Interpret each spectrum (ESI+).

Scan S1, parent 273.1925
54.0343/1.4 | 55.0183/1.7 | 55.0544/7.4 (C4H7+) | 55.0567/1.5 |
56.0496/3.3 (C3H6N+) | 60.0559/2.0 | 67.0543/1.8 | 68.0491/1.7 |
69.0699/5.7 (C5H9+) | 73.0648/1.7 | 81.0443/1.9 | 81.0698/1.7 |
82.0650/6.7 (C5H8N+) | 86.0964/27.3 (C5H12N+) | 93.9221/1.8 | 100.0756/26.6 (C5H10NO+) |
101.0598/6.2 (C5H9O2+) | 112.0756/11.4 (C6H10NO+) | 126.0903/1.6 | 132.1021/7.7 (C6H14NO2+) |
139.1117/4.5 (C9H15O+) | 142.0976/4.0 (C6H12N3O+) | 160.1081/48.4 (C6H14N3O2+) | 167.1540/4.3 (C10H19N2+) |
168.1383/27.4 (C10H18NO+) | 192.1392/1.9 | 213.1591/4.8 (C11H21N2O2+ (loss of CH4N2O)) | 214.1237/3.2 |
214.1437/48.4 (C11H20NO3+ (loss of CH5N3)) | 219.1491/3.7 | 219.8253/1.8 | 237.1592/1.8 |
255.1699/4.2 | 256.1631/2.3 | 273.1927/100.0 (C12H25N4O3+ (precursor))
Result: C12H25N4O3+; most likely C12H24N4O3 as [M+H]+. No structure assigned. Likely class: Carboxylic acids and derivatives. (p = 0.97). Elutes at 220 s.
Candidates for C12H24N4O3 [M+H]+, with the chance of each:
- CCC(C)C(NC(=O)CCCCNC(=N)N)C(=O)O (in silico): 0.18
- CC(C)CC(NC(=O)CCCCNC(=N)N)C(=O)O (in silico): 0.04
- something else: 0.78

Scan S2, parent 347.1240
70.0650/10.3 (C4H8N+) | 70.9295/2.6 | 72.0809/7.6 (C4H10N+) | 74.9902/3.0 |
84.0808/2.9 (C5H10N+) | 86.0964/17.2 (C5H12N+) | 87.0999/4.5 | 168.0805/4.6 (C12H10N+) |
169.0747/3.4 | 193.0758/22.9 (C13H9N2+) | 195.0552/3.5 (C12H7N2O+) | 195.0916/12.4 (C13H11N2+) |
205.0757/3.5 (C14H9N2+) | 206.0843/9.4 (C14H10N2+•) | 207.0917/5.8 (C14H11N2+) | 210.0780/4.9 |
211.0869/43.0 (C13H11N2O+) | 213.0667/6.6 (C12H9N2O2+) | 219.0916/11.6 (C15H11N2+) | 221.0717/7.2 (C14H9N2O+) |
222.0791/10.4 (C14H10N2O+•) | 223.0867/7.4 (C14H11N2O+) | 235.0878/5.2 | 239.0815/17.0 (C14H11N2O2+) |
241.0627/3.6 | 247.0860/8.1 (C16H11N2O+) | 265.0970/9.8 (C16H13N2O2+ (loss of CH6O4)) | 275.0811/4.6 (C17H11N2O2+ (loss of H8O4)) |
283.1082/13.8 (C16H15N2O3+ (loss of CH2O2 + H2O)) | 293.0919/16.0 (C17H13N2O3+ (loss of 3 H2O)) | 301.1193/20.9 | 311.1027/29.7 (C17H15N2O4+ (loss of 2 H2O)) |
329.1131/50.3 (C17H17N2O5+ (loss of H2O)) | 347.1236/100.0 (C17H19N2O6+ (precursor))
Result: C17H19N2O6+; most likely C17H18N2O6 as [M+H]+. No structure assigned. (p = 0.90). Elutes at 214 s.
Candidates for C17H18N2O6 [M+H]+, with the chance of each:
- O=C(O)c1cc2c([nH]c3ccccc32)c(C(O)CC(O)C(O)CO)n1 (in silico): 0.18
- something else: 0.82

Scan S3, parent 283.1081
72.0806/2.2 | 89.0596/2.3 | 96.0444/12.8 (C5H6NO+) | 118.0651/44.5 (C8H8N+) |
134.0968/3.4 | 142.0657/4.1 (C10H8N+) | 143.0732/6.2 | 144.0808/19.4 (C10H10N+) |
146.0601/78.3 (C9H8NO+) | 170.0602/8.8 (C11H8NO+) | 188.0707/100.0 (C11H10NO2+ (loss of C5H5NO)) | 283.1074/7.0 (C16H15N2O3+ (precursor))
Result: Composition C16H15N2O3+; not identified further. (p = 0.94). Elutes at 218 s.
Candidates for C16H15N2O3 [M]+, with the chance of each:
- O=C(O)C(Cc1c[nH]c2ccccc12)[n+]1cccc(O)c1 (in silico): 0.23
- something else: 0.77

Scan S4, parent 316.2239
55.0545/13.5 (C4H7+) | 57.0701/5.3 (C4H9+) | 67.0543/4.6 (C5H7+) | 69.0334/2.4 |
69.0699/21.2 (C5H9+) | 70.0651/8.1 (C4H8N+) | 70.0732/2.9 | 72.0808/100.0 (C4H10N+) |
79.0543/7.0 (C6H7+) | 81.0699/13.1 (C6H9+) | 86.0963/43.2 (C5H12N+) | 93.0699/12.4 (C7H9+) |
95.0855/5.8 (C7H11+) | 97.0648/6.9 (C6H9O+) | 97.1013/9.4 (C7H13+) | 107.0854/3.1 |
111.1169/4.9 (C8H15+) | 116.0706/5.2 (C5H10NO2+) | 121.1013/25.6 (C9H13+) | 122.1046/5.0 |
139.1118/22.9 (C9H15O+) | 140.1151/6.2 | 149.0961/6.1 (C10H13O+) | 157.1221/4.8 (C9H17O2+) |
171.1492/27.5 (C9H19N2O+) | 179.0330/2.9 | 185.1160/3.5 | 199.1441/21.1 (C10H19N2O2+) |
199.1808/9.6 (C11H23N2O+) | 203.1271/38.0 (C10H19O4+) | 204.1315/12.6 | 217.1548/3.5 |
227.1752/5.2 (C12H23N2O2+ (loss of C3H7NO2)) | 259.1903/13.5 (C14H27O4+ (loss of CH3N3)) | 260.1936/9.1 | 316.2222/3.1 (C15H30N3O4+ (precursor))
Result: C15H30N3O4+; most likely C15H29N3O4 as [M+H]+. No structure assigned. (p = 0.95). Elutes at 211 s.

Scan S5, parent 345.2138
55.0545/7.0 (C4H7+) | 69.0698/8.2 (C5H9+) | 70.0652/12.5 (C4H8N+) | 72.0808/100.0 (C4H10N+) |
79.0307/4.3 | 84.0806/12.9 (C5H10N+) | 86.0964/81.7 (C5H12N+) | 87.0553/17.2 (C3H7N2O+) |
88.0392/7.6 (C3H6NO2+) | 91.0650/6.6 | 91.9295/4.5 | 98.0235/15.2 (C4H4NO2+) |
110.0713/5.6 (C5H8N3+) | 116.0705/9.5 (C5H10NO2+) | 123.0796/4.4 (C8H11O+) | 124.0759/6.6 (C7H10NO+) |
127.0867/32.0 (C6H11N2O+) | 129.1018/7.0 (C6H13N2O+) | 132.1019/9.6 (C6H14NO2+) | 141.1022/38.0 (C7H13N2O+) |
155.1178/13.8 (C8H15N2O+) | 169.0976/13.1 (C8H13N2O2+) | 186.1237/91.8 (C8H16N3O2+) | 200.1395/51.2 (C9H18N3O2+) |
214.1188/40.2 (C9H16N3O3+) | 228.1338/16.1 (C10H18N3O3+) | 231.8470/4.4 | 241.1539/7.2 (C12H21N2O3+) |
255.3207/4.9 | 265.1545/5.1 (C14H21N2O3+ (loss of CH8N2O2))
Result: C15H29N4O5+; most likely C15H28N4O5 as [M+H]+. No structure assigned. (p = 0.99). Elutes at 212 s.
Candidates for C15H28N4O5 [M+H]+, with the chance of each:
- Asn-Val-Ile, CCC(C)C(NC(=O)C(NC(=O)C(N)CC(N)=O)C(C)C)C(=O)O: 0.11
- Asn-Val-Leu, CC(C)CC(NC(=O)C(NC(=O)C(N)CC(N)=O)C(C)C)C(=O)O: 0.05
- something else: 0.84

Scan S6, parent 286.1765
69.0700/3.8 | 70.0651/49.8 (C4H8N+) | 76.9992/2.1 | 86.0964/75.9 (C5H12N+) |
116.0707/100.0 (C5H10NO2+) | 127.0866/5.8 (C6H11N2O+) | 128.1068/5.3 (C7H14NO+) | 143.1178/29.4 (C7H15N2O+) |
155.0817/5.5 (C7H11N2O2+) | 171.1128/4.4 (C8H15N2O2+) | 245.1857/3.1 | 286.1752/4.2 (C13H24N3O4+ (precursor))
Result: C13H24N3O4+; most likely C13H23N3O4 as [M+H]+. No structure assigned. Likely class: Carboxylic acids and derivatives. (p = 0.95). Elutes at 212 s.
Candidates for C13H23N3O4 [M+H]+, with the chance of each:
- Ala-Val-Pro, CC(N)C(=O)NC(C(=O)N1CCCC1C(=O)O)C(C)C: 0.51
- Val-Ala-Pro, CC(NC(=O)C(N)C(C)C)C(=O)N1CCCC1C(=O)O: 0.04
- CC(C)CC(N)C(=O)NCC(=O)N1CCCC1C(=O)O: 0.04
- something else: 0.41

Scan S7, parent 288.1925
72.0808/69.9 (C4H10N+) | 86.0964/100.0 (C5H12N+) | 118.0862/5.5 (C5H12NO2+) | 129.1023/29.1 (C6H13N2O+) |
130.0652/5.1 (C9H8N+) | 132.1018/11.4 (C6H14NO2+) | 143.1181/53.6 (C7H15N2O+) | 157.0973/10.9 (C7H13N2O2+) |
157.1348/3.5 | 171.1126/12.4 (C8H15N2O2+) | 185.1284/4.0 (C9H17N2O2+) | 189.1235/5.8 (C8H17N2O3+ (loss of C5H9NO))
Result: C13H26N3O4+; most likely C13H25N3O4 as [M+H]+. No structure assigned. (p = 0.98). Elutes at 219 s.
Candidates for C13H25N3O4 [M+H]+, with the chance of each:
- Gly-Ile-Val, CCC(C)C(NC(=O)CN)C(=O)NC(C(=O)O)C(C)C: 0.23
- Gly-Leu-Val, CC(C)CC(NC(=O)CN)C(=O)NC(C(=O)O)C(C)C: 0.07
- something else: 0.70

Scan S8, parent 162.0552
72.0444/0.6 | 89.0386/1.7 (C7H5+ (loss of C2H3NO2)) | 91.0643/0.8 | 106.0652/1.7 (C7H8N+ (loss of C2O2)) |
107.0491/0.9 (C7H7O+ (loss of C2HNO)) | 116.0495/16.9 (C8H6N+ (loss of CH2O2)) | 116.9717/0.9 | 134.0601/13.4 (C8H8NO+ (loss of CO)) |
144.0444/16.6 (C9H6NO+ (loss of H2O)) | 162.0550/100.0 (C9H8NO2+ (precursor))
Result: C9H8NO2+; most likely C9H7NO2 as [M+H]+. No structure assigned. Likely class: Quinolines and derivatives. (p = 0.96). Elutes at 198 s.
Candidates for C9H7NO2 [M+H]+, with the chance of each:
- Quinoline-4,8-diol, Oc1ccnc2c(O)cccc12: 0.06
- quinoline-2,6-diol, Oc1ccc2nc(O)ccc2c1: 0.05
- 1,5-isoquinolinediol, O=c1[nH]ccc2c(O)cccc12: 0.04
- 4,6-Dihydroxyquinoline, O=c1cc[nH]c2ccc(O)cc12: 0.04
- something else: 0.81

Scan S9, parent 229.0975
70.0651/11.3 (C4H8N+) | 81.0703/2.4 | 86.0965/8.9 | 116.0705/8.6 |
146.0602/2.6 | 183.0918/100.0 (C12H11N2+ (loss of CH2O2)) | 188.0701/3.0 | 211.0869/2.5 |
229.0971/64.0 (C13H13N2O2+ (precursor))
Result: Ion formula probably C13H13N2O2+. (p = 0.76). Elutes at 217 s.
Candidates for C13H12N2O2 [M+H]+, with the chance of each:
- CC1=NC(C(=O)O)Cc2c1[nH]c1ccccc21: 0.32
- something else: 0.68

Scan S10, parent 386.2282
70.0650/9.3 (C4H8N+) | 83.0602/10.4 (C4H7N2+) | 84.0806/3.3 | 86.0962/7.8 (C5H12N+) |
93.0446/5.9 (C5H5N2+) | 95.0603/16.4 (C5H7N2+) | 110.0713/100.0 (C5H8N3+) | 112.0869/6.2 (C5H10N3+) |
156.0767/11.8 (C6H10N3O2+) | 340.2235/17.5 (C17H30N3O4+ (loss of CH2O2)) | 365.1885/3.7 | 386.2281/94.1 (C18H32N3O6+ (precursor))
Result: Ion formula probably C18H32N3O6+. Likely class: Carboxylic acids and derivatives. (p = 0.89). Elutes at 200 s.

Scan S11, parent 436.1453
60.0446/11.7 (C2H6NO+) | 70.0652/100.0 (C4H8N+) | 79.0541/9.0 (C6H7+) | 81.0334/6.7 (C5H5O+) |
84.0445/7.4 (C4H6NO+) | 84.0809/7.4 (C5H10N+) | 85.0283/9.9 (C4H5O2+) | 86.0965/6.9 (C5H12N+) |
98.0599/6.7 (C5H8NO+) | 106.0652/13.3 (C7H8N+) | 107.0491/10.0 (C7H7O+) | 122.0603/16.4 (C7H8NO+) |
132.0446/12.6 (C8H6NO+) | 133.0283/7.1 (C8H5O2+) | 134.0601/15.2 (C8H8NO+) | 136.0397/16.0 (C7H6NO2+) |
136.0755/19.0 (C8H10NO+) | 138.0545/6.9 (C7H8NO2+) | 150.0551/41.5 (C8H8NO2+) | 151.0391/11.9 (C8H7O3+) |
152.0699/6.3 (C8H10NO2+) | 178.0499/46.9 (C9H8NO3+) | 179.0344/21.8 (C9H7O4+) | 182.0452/10.9 (C8H8NO4+) |
196.0608/23.2 (C9H10NO4+) | 215.1393/47.5 | 216.1420/12.7 | 220.0604/10.8 (C11H10NO4+) |
238.0712/39.8 (C11H12NO5+) | 280.0812/15.8 | 298.0930/8.6 (C13H16NO7+) | 316.1021/8.9 (C13H18NO8+) |
340.1034/12.6 (C15H18NO8+ (loss of C2H8O4)) | 358.1118/7.7 | 400.1220/21.9 | 418.1345/9.6 (C17H24NO11+ (loss of H2O))
Result: C17H26NO12+; most likely C17H25NO12 as [M+H]+. No structure assigned. (p = 0.95). Elutes at 217 s.
Candidates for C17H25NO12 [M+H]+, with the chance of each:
- CC(=O)NC1C(O)CC(O)(C(=O)O)OC1C(OC(C)=O)C(COC(C)=O)OC(C)=O: 0.44
- CC(=O)NC1C(OC(C)=O)CC(O)(C(=O)O)OC1C(OC(C)=O)C(O)COC(C)=O: 0.12
- CC(=O)NC1C(OC(C)=O)CC(O)(C(=O)O)OC1C(O)C(COC(C)=O)OC(C)=O: 0.10
- something else: 0.34

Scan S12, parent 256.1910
55.0544/2.1 (C4H7+) | 67.0542/1.8 (C5H7+) | 69.0699/2.4 (C5H9+) | 70.0652/1.7 (C4H8N+) |
79.0540/2.0 (C6H7+) | 81.0698/1.2 (C6H9+) | 82.0650/1.9 (C5H8N+) | 85.9247/0.6 |
93.0698/1.5 (C7H9+) | 94.0653/2.0 (C6H8N+) | 95.0855/1.1 (C7H11+) | 96.0808/3.6 (C6H10N+) |
96.0861/0.7 | 107.0858/0.9 (C8H11+) | 108.0807/2.0 (C7H10N+) | 110.0966/1.0 (C7H12N+) |
119.0849/0.9 (C9H11+) | 124.1120/1.0 (C8H14N+) | 153.1613/0.7 | 192.1750/0.9 (C13H22N+ (loss of CH2O2 + H2O)) |
218.1522/0.7 | 220.1696/14.1 (C14H22NO+ (loss of 2 H2O)) | 230.0330/0.8 | 230.8168/0.7 |
238.1800/19.2 (C14H24NO2+ (loss of H2O)) | 256.1907/100.0 (C14H26NO3+ (precursor))
Result: Composition C14H26NO3+; not identified further. (p = 1.00). Elutes at 211 s.

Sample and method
Organism or sample type: Mus musculus
Mass spectrometer: Q Exactive
Study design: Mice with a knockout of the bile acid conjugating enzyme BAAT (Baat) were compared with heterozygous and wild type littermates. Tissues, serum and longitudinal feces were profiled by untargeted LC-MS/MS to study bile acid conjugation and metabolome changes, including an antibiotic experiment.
Genotype: heterozygous Baat knockout
Extract: 70% methanol
Material: feces
Dataset: BAAT knockout mouse metabolome
Keywords: Mouse, bile acid, BAAT
